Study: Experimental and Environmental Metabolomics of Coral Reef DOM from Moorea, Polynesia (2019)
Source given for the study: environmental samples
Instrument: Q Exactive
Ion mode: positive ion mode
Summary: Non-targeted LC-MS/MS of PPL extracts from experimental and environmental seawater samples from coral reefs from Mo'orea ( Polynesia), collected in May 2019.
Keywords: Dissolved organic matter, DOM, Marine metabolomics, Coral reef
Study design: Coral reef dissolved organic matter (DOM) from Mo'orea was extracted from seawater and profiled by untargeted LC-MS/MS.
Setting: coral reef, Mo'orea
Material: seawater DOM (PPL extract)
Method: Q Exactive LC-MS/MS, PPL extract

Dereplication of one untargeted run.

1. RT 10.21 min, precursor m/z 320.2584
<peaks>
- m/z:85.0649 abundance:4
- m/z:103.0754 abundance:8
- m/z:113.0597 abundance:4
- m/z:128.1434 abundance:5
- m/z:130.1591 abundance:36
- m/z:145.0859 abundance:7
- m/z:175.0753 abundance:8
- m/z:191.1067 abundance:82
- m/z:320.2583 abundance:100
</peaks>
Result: Ion formula probably C20H34NO2+.
Peak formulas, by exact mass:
85.0649: C5H9O+
103.0754: C5H11O2+
113.0597: C6H9O2+
128.1434: C8H18N+ loss of C12H16O2
130.1591: C8H20N+ loss of C12H14O2
175.0753: C11H11O2+ loss of C9H23N
191.1067: C12H15O2+ loss of C8H19N
320.2583: C20H34NO2+ precursor

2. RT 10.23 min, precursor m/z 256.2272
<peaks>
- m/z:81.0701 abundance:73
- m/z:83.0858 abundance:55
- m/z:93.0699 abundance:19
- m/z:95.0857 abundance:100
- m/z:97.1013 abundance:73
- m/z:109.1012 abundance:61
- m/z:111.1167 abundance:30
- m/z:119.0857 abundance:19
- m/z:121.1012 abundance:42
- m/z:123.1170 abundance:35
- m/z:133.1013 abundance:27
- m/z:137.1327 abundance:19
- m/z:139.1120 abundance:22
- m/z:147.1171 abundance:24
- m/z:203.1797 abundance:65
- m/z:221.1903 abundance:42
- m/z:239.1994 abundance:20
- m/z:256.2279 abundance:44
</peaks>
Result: Ion formula C15H30NO2+; adduct and structure open.
Peak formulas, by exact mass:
81.0701: C6H9+ loss of C9H21NO2
83.0858: C6H11+ loss of C9H19NO2
93.0699: C7H9+ loss of C8H21NO2
95.0857: C7H11+ loss of C8H19NO2
97.1013: C7H13+ loss of C8H17NO2
109.1012: C8H13+ loss of C7H17NO2
111.1167: C8H15+ loss of C7H15NO2
119.0857: C9H11+ loss of C6H19NO2
121.1012: C9H13+ loss of C6H17NO2
123.1170: C9H15+ loss of C6H15NO2
133.1013: C10H13+ loss of C5H17NO2
137.1327: C10H17+ loss of C5H13NO2
139.1120: C9H15O+ loss of C6H15NO
203.1797: C15H23+ loss of 2 H2O + NH3
221.1903: C15H25O+ loss of H2O + NH3
256.2279: C15H30NO2+ precursor

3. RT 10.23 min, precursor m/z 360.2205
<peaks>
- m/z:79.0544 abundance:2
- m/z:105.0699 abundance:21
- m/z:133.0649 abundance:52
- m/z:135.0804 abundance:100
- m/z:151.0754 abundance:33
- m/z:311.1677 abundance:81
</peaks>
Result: C18H34NO4S+; most likely C18H30O4S as [M+NH4]+. No structure assigned.
Peak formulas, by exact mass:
105.0699: C8H9+
133.0649: C9H9O+
135.0804: C9H11O+
151.0754: C9H11O2+
311.1677: C17H27O3S+ loss of CH7NO

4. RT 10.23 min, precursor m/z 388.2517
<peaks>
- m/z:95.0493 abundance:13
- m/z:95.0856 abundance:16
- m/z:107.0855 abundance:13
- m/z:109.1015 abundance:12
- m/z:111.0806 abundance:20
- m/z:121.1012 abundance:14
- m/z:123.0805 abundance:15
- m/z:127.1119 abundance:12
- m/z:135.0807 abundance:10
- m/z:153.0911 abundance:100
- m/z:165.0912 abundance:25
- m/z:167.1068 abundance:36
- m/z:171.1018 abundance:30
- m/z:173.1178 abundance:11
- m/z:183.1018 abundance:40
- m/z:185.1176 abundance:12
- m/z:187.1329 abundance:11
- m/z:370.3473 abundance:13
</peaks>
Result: Best formula C20H37NO4S as [M+H]+; not identified further.
Peak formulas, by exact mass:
95.0493: C6H7O+
95.0856: C7H11+
107.0855: C8H11+
109.1015: C8H13+
111.0806: C7H11O+
121.1012: C9H13+
123.0805: C8H11O+
127.1119: C8H15O+
135.0807: C9H11O+
153.0911: C9H13O2+
165.0912: C10H13O2+
167.1068: C10H15O2+
171.1018: C9H15O3+
173.1178: C9H17O3+
183.1018: C10H15O3+
185.1176: C10H17O3+
187.1329: C10H19O3+

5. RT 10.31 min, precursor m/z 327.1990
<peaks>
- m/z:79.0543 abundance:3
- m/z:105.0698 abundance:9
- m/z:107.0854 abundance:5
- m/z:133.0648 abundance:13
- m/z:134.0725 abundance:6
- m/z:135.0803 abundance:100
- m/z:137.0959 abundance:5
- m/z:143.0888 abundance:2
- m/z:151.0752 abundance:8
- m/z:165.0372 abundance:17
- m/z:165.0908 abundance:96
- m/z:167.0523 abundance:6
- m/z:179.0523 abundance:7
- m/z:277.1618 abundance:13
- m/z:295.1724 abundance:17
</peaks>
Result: Ion formula C18H31O3S+; adduct and structure open.
Peak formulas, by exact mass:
105.0698: C8H9+
107.0854: C8H11+
133.0648: C9H9O+ loss of C9H22O2S
135.0803: C9H11O+ loss of C9H20O2S
137.0959: C9H13O+ loss of C9H18O2S
151.0752: C9H11O2+ loss of C9H20OS
165.0372: C9H9OS+ loss of C9H22O2
165.0908: C10H13O2+ loss of C8H18OS
167.0523: C9H11OS+ loss of C9H20O2
179.0523: C10H11OS+ loss of C8H20O2
277.1618: C17H25OS+ loss of CH6O2
295.1724: C17H27O2S+ loss of CH4O
